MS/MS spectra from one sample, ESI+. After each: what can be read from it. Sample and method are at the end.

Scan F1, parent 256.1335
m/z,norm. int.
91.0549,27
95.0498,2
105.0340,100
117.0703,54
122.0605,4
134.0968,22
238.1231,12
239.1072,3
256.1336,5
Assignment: Assigned ions: 134.0968 C9H12N+, 117.0703 C9H9+, 105.0340 C7H5O+, 91.0549 C7H7+. [M+H]+ of N-Benzoyl-L-phenylalaninol (C16H17NO2); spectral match. O=C(NC(CO)Cc1ccccc1)c1ccccc1. Belongs to Benzenoids > Benzene and substituted derivatives. It comes off at 767 s.

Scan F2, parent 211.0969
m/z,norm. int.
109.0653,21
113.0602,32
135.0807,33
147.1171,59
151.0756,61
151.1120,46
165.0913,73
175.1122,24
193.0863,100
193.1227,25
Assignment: Fragment formulas: 193.0863 C11H13O3+, 165.0913 C10H13O2+, 151.0756 C9H11O2+. C11H15O4+; most likely C11H14O4 as [M+H]+. No structure assigned. Confidence 0.92. It comes off at 767 s.

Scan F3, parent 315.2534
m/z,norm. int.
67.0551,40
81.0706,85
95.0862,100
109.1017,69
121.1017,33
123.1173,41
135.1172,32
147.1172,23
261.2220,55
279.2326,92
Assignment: Main product ions: 279.2326 C18H31O2+, 95.0862 C7H11+, 81.0706 C6H9+. C18H35O4+; most likely C18H34O4 as [M+H]+. No structure assigned. Confidence 0.81. It comes off at 769 s.
Ranked candidates for C18H34O4 [M+H]+: 10% 18-hydroxy-(9,10)-epoxy-octadecanoate, O=C(O)CCCCCCCC1OC1CCCCCCCCO | 90% other

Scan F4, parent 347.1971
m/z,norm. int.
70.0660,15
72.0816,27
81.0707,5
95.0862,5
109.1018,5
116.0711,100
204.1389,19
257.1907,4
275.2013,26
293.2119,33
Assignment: C19H27N2O4+; most likely C19H26N2O4 as [M+H]+. No structure assigned. Class: Carboxylic acids and derivatives. Confidence 0.94. It comes off at 768 s.
Ranked candidates for C19H26N2O4 [M+H]+: 24% CC(C)C(NC(=O)CCc1ccccc1)C(=O)N1CCCC1C(=O)O | 76% other

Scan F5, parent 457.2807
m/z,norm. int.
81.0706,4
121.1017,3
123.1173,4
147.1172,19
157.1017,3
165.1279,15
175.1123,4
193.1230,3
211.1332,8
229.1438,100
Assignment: Fragments: 229.1438 C12H21O4+, 211.1332 C12H19O3+, 165.1279 C11H17O+, 147.1172 C11H15+. The ion is C24H41O8+. Class: Fatty Acyls. Confidence 1.00. It comes off at 768 s.

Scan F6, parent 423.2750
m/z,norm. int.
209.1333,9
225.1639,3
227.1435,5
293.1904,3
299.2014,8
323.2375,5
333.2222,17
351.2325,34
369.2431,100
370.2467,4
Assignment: Peaks explained: 369.2431 C24H33O3+, 351.2325 C24H31O2+, 333.2222 C24H29O+, 209.1333 C16H17+. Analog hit: 3alpha,6beta,7beta,12alpha-Tetrahydroxy-5beta-cholan-24-oic Acid | CC(CCC(=O)O)C1CCC2C3C(O)C(O)C4CC(O)CCC4(C)C3CC(O)C12C | [M+H-H2O]+ | delta +15.9949 | +O. That gives C24H39O6+. The scaffold is a hypothesis. It comes off at 772 s.

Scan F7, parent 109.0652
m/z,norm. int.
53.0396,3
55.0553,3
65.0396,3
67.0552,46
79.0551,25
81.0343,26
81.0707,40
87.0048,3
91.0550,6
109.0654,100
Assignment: Assigned ions: 81.0707 C6H9+, 81.0343 C5H5O+, 79.0551 C6H7+, 67.0552 C5H7+. The ion is C7H9O+. Confidence 1.00. It comes off at 769 s.

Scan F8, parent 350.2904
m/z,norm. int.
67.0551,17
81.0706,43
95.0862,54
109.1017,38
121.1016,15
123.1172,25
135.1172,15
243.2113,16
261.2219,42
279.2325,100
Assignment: Peaks explained: 279.2325 C18H31O2+, 95.0862 C7H11+. C18H40NO5+; most likely C18H36O5 as [M+NH4]+. No structure assigned. Class: Fatty Acyls. Confidence 0.95. It comes off at 770 s.
Ranked candidates for C18H36O5 [M+NH4]+: 19% Isophloionolic acid, O=C(O)CCCCCCCC(O)C(O)CCCCCCCCO | 81% other

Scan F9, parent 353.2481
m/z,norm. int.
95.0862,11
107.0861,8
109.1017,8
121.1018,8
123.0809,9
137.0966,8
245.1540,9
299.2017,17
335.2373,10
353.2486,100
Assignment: Fragment formulas: 299.2017 C20H27O2+, 95.0862 C7H11+. The ion is C24H33O2+. Possibly formed in the source. Confidence 0.97. It comes off at 773 s.

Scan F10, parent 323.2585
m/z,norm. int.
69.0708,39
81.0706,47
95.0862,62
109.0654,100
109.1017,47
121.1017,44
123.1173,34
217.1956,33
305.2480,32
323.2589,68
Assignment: Fragment formulas: 109.0654 C7H9O+, 95.0862 C7H11+, 81.0706 C6H9+. The ion is C20H35O3+. Confidence 1.00. It comes off at 770 s.

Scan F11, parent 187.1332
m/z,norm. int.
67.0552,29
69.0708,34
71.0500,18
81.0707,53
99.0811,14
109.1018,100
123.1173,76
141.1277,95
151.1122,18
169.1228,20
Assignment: Assigned ions: 141.1277 C9H17O+, 123.1173 C9H15+, 109.1018 C8H13+, 81.0707 C6H9+, 69.0708 C5H9+, 67.0552 C5H7+. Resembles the [M+H]+ spectrum of 3-hydroxy-8-undecenoic acid (CCC=CCCCCC(O)CC(=O)O, m/z 201.1485); the precursor differs by -CH2. Likely C10H18O3, observed as [M+H]+. The formula is firmer than the structure. It comes off at 769 s.

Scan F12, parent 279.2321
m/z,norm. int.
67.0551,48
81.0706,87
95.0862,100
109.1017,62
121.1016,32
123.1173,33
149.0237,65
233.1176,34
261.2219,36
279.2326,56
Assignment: Fragments: 95.0862 C7H11+, 81.0706 C6H9+. The ion is C18H31O2+. Class: Fatty Acyls. Confidence 1.00. It comes off at 769 s.

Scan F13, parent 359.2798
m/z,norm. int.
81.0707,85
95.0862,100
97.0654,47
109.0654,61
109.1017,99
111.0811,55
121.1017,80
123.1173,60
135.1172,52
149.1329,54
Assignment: Main product ions: 109.1017 C8H13+, 95.0862 C7H11+, 81.0707 C6H9+. C20H39O5+; most likely C20H38O5 as [M+H]+. No structure assigned. Confidence 0.93. It comes off at 774 s.

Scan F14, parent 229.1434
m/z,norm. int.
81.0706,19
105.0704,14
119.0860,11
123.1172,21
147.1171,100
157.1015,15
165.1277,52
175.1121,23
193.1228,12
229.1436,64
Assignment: Fragment formulas: 175.1121 C12H15O+, 165.1277 C11H17O+, 147.1171 C11H15+. Level 3: C12H20O4 | [M+H]+ | FA 12:2;O2 or isomer. Belongs to fatty acid. It comes off at 768 s.

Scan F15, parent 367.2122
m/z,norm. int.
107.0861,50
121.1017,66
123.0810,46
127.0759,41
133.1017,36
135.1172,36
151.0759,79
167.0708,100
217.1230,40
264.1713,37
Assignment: Fragments: 167.0708 C9H11O3+, 151.0759 C9H11O2+, 121.1017 C9H13+, 107.0861 C8H11+. The ion is C20H31O6+. Confidence 0.99. It comes off at 773 s.

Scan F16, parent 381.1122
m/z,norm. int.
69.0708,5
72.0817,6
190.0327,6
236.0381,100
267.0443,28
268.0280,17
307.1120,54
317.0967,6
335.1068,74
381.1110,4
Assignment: Main product ions: 335.1068 C16H19N2O4S+, 236.0381 C11H10NO3S+. C17H21N2O6S+; most likely C17H20N2O6S as [M+H]+. No structure assigned. Class: Carboxylic acids and derivatives. Confidence 0.86. It comes off at 773 s.

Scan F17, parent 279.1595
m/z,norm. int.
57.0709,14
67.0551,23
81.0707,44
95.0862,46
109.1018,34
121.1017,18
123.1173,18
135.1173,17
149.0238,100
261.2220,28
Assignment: Assigned ions: 149.0238 C8H5O3+, 95.0862 C7H11+. C16H23O4+; most likely C16H22O4 as [M+H]+. No structure assigned. Confidence 0.97. It comes off at 774 s.

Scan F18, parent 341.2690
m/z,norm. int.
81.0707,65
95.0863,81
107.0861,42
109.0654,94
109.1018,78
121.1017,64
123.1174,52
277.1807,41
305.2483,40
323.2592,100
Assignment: Fragments: 323.2592 C20H35O3+, 109.0654 C7H9O+, 95.0863 C7H11+. The ion is C20H37O4+. Confidence 1.00. It comes off at 769 s.

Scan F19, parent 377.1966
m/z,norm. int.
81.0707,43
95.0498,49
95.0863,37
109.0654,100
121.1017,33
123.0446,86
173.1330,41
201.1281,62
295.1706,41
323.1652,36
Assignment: Assigned ions: 123.0446 C7H7O2+, 109.0654 C7H9O+. The ion is C21H29O6+. Confidence 1.00. It comes off at 773 s.

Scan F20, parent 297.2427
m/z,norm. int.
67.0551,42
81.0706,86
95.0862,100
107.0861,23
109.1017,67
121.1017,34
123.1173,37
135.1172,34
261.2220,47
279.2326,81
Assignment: Assigned ions: 279.2326 C18H31O2+, 95.0862 C7H11+, 81.0706 C6H9+. The ion is C18H33O3+. Confidence 1.00. It comes off at 769 s.

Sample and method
Sample origin: Mus musculus
Acquired on: Q-Exactive
Study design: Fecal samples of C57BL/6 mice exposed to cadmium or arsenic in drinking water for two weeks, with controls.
Medium: drinking water
Time: 2 weeks exposure
Method: nanoLC Q-Exactive positive DDA
Strain: C57BL/6
Material: feces
Title: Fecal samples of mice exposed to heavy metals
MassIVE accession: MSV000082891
